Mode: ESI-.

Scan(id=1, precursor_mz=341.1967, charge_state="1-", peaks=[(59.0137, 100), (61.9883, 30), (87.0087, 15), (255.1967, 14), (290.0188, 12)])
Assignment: Fragment formulas: 255.1967 C15H27O3-, 87.0087 C3H3O3-, 59.0137 C2H3O2-. The ion is C18H29O6-. (p = 0.93). Eluted at 0.8 min. CE 30.

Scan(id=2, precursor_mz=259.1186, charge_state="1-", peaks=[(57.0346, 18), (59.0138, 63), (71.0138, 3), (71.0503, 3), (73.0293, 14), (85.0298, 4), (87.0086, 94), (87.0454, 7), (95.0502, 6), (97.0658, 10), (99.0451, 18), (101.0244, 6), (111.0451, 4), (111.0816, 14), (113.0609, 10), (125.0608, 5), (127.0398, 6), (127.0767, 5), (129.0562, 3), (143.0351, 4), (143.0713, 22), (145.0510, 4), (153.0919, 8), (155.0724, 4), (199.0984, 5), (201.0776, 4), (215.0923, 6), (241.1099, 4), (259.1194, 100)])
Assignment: Assigned ions: 143.0713 C7H11O3-, 87.0086 C3H3O3-, 59.0138 C2H3O2-. The ion is C12H19O6-. (p = 1.00). Eluted at 0.2 min. CE 30.

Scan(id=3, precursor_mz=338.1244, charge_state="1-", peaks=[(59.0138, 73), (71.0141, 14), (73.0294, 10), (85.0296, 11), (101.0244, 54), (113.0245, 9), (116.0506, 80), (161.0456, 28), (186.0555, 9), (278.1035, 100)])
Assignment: Assigned ions: 278.1035 C14H16NO5-, 116.0506 C8H6N-. The ion is C16H20NO7-. (p = 0.96). Eluted at 0.8 min. CE 30.

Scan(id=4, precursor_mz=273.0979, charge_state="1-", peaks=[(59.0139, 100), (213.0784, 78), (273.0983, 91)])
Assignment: The ion is C12H17O7-. (p = 0.98). Eluted at 0.4 min. CE 30.

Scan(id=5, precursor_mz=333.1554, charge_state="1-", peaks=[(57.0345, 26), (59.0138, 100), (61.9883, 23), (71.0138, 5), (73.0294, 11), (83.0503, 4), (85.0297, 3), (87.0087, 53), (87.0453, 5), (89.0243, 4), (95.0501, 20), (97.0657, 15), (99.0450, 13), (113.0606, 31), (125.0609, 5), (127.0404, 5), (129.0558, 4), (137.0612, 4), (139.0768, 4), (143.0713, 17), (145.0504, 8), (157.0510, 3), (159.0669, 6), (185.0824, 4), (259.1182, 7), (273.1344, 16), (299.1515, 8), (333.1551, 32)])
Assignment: Fragment formulas: 113.0606 C6H9O2-, 87.0087 C3H3O3-, 59.0138 C2H3O2-, 57.0345 C3H5O-. The ion is C15H25O8-. (p = 0.93). Eluted at 0.5 min. CE 30.

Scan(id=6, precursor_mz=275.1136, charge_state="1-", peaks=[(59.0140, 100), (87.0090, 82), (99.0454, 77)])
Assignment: Fragment formulas: 87.0090 C3H3O3-, 59.0140 C2H3O2-. The ion is C12H19O7-. (p = 0.94). Eluted at 0.3 min. CE 30.

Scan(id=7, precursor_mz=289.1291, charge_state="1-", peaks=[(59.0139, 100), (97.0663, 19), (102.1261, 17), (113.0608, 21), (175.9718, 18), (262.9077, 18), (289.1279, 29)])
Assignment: Main product ions: 113.0608 C6H9O2-, 97.0663 C6H9O-, 59.0139 C2H3O2-. The ion is C13H21O7-. (p = 0.99). Eluted at 0.2 min. CE 30.

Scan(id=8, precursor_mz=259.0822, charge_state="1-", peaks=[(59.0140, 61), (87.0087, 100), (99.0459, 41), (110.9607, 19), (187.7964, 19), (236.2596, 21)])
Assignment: Main product ions: 99.0459 C5H7O2-, 87.0087 C3H3O3-, 59.0140 C2H3O2-. The ion is C11H15O7-. (p = 0.99). Eluted at 0.2 min. CE 30.

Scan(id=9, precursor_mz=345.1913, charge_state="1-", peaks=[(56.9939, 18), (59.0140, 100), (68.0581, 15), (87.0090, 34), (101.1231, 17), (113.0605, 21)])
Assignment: Assigned ions: 113.0605 C6H9O2-, 87.0090 C3H3O3-, 59.0140 C2H3O2-. The ion is C17H29O7-. (p = 0.97). Eluted at 0.2 min. CE 30.

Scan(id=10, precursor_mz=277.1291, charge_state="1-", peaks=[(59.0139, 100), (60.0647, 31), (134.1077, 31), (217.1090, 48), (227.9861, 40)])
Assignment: Peaks explained: 217.1090 C10H17O5-, 59.0139 C2H3O2-. The ion is C12H21O7-. (p = 0.95). Eluted at 0.4 min. CE 30.

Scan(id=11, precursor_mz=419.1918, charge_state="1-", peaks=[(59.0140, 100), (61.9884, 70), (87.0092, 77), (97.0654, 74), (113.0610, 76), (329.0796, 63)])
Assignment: The ion is C19H31O10-. Another ion of the same compound would help confirm this. (p = 0.95). Eluted at 0.4 min. CE 30.

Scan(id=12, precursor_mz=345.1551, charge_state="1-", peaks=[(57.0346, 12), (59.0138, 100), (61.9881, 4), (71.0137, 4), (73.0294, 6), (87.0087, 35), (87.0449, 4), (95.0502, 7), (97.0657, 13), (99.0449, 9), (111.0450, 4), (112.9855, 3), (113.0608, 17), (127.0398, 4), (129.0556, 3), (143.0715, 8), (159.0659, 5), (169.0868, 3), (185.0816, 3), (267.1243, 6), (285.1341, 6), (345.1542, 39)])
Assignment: Peaks explained: 113.0608 C6H9O2-, 97.0657 C6H9O-, 87.0087 C3H3O3-, 59.0138 C2H3O2-. The ion is C16H25O8-. (p = 0.97). Eluted at 0.2 min. CE 30.

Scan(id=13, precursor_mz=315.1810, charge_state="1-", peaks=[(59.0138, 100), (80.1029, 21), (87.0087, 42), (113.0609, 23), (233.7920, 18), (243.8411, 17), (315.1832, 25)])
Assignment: Peaks explained: 87.0087 C3H3O3-, 59.0138 C2H3O2-. The ion is C16H27O6-. (p = 0.99). Eluted at 0.2 min. CE 30.

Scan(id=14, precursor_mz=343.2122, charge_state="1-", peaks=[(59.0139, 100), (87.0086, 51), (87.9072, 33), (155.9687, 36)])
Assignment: Peaks explained: 87.0086 C3H3O3-, 59.0139 C2H3O2-. The ion is C18H31O6-. (p = 0.94). Eluted at 0.4 min. CE 30.

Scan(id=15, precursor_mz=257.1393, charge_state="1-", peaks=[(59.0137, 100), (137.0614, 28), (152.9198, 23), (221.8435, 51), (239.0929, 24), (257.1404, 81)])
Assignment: Assigned ions: 137.0614 C8H9O2-, 59.0137 C2H3O2-. The ion is C13H21O5-. (p = 0.94). Eluted at 0.7 min. CE 30.

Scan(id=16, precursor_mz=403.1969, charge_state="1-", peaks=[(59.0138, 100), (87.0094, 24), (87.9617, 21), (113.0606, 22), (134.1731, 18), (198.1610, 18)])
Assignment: Assigned ions: 113.0606 C6H9O2-, 87.0094 C3H3O3-, 59.0138 C2H3O2-. The ion is C19H31O9-. (p = 0.96). Eluted at 0.4 min. CE 30.

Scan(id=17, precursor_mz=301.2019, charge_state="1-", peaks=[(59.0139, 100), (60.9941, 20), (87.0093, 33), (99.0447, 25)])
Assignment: Main product ions: 99.0447 C5H7O2-, 87.0093 C3H3O3-, 60.9941 CHO3-, 59.0139 C2H3O2-. The ion is C16H29O5-. (p = 0.95). Eluted at 0.3 min. CE 30.

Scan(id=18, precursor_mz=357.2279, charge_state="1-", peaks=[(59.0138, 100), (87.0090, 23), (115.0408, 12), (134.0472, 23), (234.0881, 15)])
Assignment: The ion is C19H33O6-. (p = 0.91). Eluted at 0.7 min. CE 30.

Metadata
Species: Caenorhabditis elegans
Acquired on: Thermo Orbitrap ID-X Tribrid
Study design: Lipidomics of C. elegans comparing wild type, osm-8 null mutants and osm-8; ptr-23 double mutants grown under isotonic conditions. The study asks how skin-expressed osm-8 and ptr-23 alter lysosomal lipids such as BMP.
Run details: method: negative mode lipidomics, C18; genotype: osm-8(dr170) mutant; medium: NGM plates with OP50, 51 mM NaCl; time: day 1 adult; material: whole worms (day 1 adults)
Project: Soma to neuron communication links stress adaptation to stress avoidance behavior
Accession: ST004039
